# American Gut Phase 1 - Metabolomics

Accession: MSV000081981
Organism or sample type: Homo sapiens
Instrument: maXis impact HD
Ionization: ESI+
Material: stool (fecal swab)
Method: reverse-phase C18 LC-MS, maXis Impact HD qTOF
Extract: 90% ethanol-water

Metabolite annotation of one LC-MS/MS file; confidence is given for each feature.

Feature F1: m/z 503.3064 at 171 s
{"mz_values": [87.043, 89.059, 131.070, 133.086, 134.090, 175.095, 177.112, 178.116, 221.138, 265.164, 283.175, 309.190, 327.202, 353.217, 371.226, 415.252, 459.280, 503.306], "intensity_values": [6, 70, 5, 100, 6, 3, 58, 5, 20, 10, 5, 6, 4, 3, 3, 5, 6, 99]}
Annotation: Putatively undecaethylene glycol (C22H46O12, [M+H]+): OCCOCCOCCOCCOCCOCCOCCOCCOCCOCCOCCO. (Organooxygen compounds).
Peak assignments: 87.043: C4H7O2+; 89.059: C4H9O2+; 131.070: C6H11O3+; 133.086: C6H13O3+; 175.095: C8H15O4+; 177.112: C8H17O4+; 221.138: C10H21O5+; 265.164: C12H25O6+; 283.175: C12H27O7+; 327.202: C14H31O8+ (loss of C8H16O4); 503.306: precursor

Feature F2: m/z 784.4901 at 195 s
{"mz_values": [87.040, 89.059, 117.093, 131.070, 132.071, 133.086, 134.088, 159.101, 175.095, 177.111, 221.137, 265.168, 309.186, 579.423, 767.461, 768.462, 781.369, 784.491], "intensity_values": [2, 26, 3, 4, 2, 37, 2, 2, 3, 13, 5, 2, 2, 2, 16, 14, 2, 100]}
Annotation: Ion formula C34H74NO18+; adduct and structure open. Likely class: Organooxygen compounds. Confidence 0.93.
Peak assignments: 89.059: C4H9O2+; 131.070: C6H11O3+; 133.086: C6H13O3+; 159.101: C8H15O3+; 309.186: C21H25O2+; 767.461: C34H71O18+ (loss of NH3); 768.462: C33H70NO18+ (loss of CH4); 784.491: precursor

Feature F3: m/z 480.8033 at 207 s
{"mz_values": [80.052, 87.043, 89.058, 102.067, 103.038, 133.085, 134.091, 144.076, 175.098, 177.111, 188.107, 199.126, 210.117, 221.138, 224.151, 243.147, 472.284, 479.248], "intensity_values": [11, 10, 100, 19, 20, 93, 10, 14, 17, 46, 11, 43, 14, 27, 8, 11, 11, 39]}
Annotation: Unassigned.

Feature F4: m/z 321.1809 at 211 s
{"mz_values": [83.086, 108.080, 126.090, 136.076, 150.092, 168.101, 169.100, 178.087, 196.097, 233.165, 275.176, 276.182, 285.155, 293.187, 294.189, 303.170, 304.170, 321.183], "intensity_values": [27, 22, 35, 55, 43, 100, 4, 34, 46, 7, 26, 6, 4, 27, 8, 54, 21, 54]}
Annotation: Likely formula C17H24N2O4 ([M+H]+, ion C17H25N2O4+). Confidence 0.90.
Peak assignments: 83.086: C6H11+; 108.080: C7H10N+; 136.076: C8H10NO+ (loss of C9H15NO3); 150.092: C9H12NO+ (loss of C8H13NO3); 168.101: C9H14NO2+ (loss of C8H11NO2); 169.100: C13H13+ (loss of C4H12N2O4); 178.087: C10H12NO2+ (loss of C7H13NO2); 196.097: C10H14NO3+ (loss of C7H11NO); 233.165: C14H21N2O+ (loss of C3H4O3); 275.176: C16H23N2O2+ (loss of CH2O2); 293.187: C16H25N2O3+ (loss of CO); 303.170: C17H23N2O3+ (loss of H2O); 321.183: precursor

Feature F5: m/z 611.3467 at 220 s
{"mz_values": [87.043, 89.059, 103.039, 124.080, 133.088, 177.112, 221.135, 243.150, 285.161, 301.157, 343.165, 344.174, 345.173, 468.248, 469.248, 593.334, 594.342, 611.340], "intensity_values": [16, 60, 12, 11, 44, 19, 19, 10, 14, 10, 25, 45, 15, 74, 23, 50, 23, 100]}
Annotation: Likely formula C33H46N4O7 ([M+H]+, ion C33H47N4O7+). Likely class: Tetrapyrroles and derivatives. Confidence 0.90.
Peak assignments: 103.039: C4H7O3+; 243.150: C15H19N2O+; 285.161: C17H21N2O2+; 343.165: C19H23N2O4+; 344.174: C22H22N3O+; 468.248: C26H34N3O5+ (loss of C7H13NO2); 593.334: C33H45N4O6+ (loss of H2O); 594.342: C33H46N4O6+•; 611.340: precursor

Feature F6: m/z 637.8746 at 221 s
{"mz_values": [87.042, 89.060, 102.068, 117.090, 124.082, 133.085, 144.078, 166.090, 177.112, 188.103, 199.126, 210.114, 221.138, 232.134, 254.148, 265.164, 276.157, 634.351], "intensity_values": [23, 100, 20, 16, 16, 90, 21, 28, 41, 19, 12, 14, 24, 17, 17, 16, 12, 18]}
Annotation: Unassigned.

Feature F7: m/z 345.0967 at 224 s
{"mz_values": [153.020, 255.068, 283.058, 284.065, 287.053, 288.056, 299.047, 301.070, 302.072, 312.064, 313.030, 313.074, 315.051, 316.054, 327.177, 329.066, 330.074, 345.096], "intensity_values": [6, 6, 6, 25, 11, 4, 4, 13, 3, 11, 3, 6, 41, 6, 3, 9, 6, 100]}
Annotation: Ion formula C18H17O7+; adduct and structure open. Likely class: Flavonoids. Confidence 1.00.
Candidates for C18H16O7 [M+H]+, with the chance of each: 0.13 Cirsilineol, COc1cc(-c2cc(=O)c3c(O)c(OC)c(OC)cc3o2)ccc1O; 0.05 3',4'-Dihydroxy-5,6,7-trimethoxyflavone, COc1cc2oc(-c3ccc(O)c(O)c3)cc(=O)c2c(OC)c1OC; 0.03 Nevadensin, COc1ccc(-c2cc(=O)c3c(O)c(OC)c(O)c(OC)c3o2)cc1; 0.79 other
Peak assignments: 287.053: C15H11O6+ (loss of C3H6O); 301.070: C16H13O6+ (loss of C2H4O); 312.064: C17H12O6+•; 315.051: C16H11O7+ (loss of C2H6); 329.066: C17H13O7+ (loss of CH4); 330.074: C17H14O7+•; 345.096: precursor

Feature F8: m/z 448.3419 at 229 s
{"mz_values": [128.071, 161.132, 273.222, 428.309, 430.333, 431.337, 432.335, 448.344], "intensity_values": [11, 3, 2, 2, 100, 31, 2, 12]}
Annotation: Ion formula C27H46NO4+; adduct and structure open. Likely class: Steroids and steroid derivatives. Confidence 1.00.
Peak assignments: 128.071: C6H10NO2+; 430.333: C27H44NO3+ (loss of H2O); 448.344: precursor
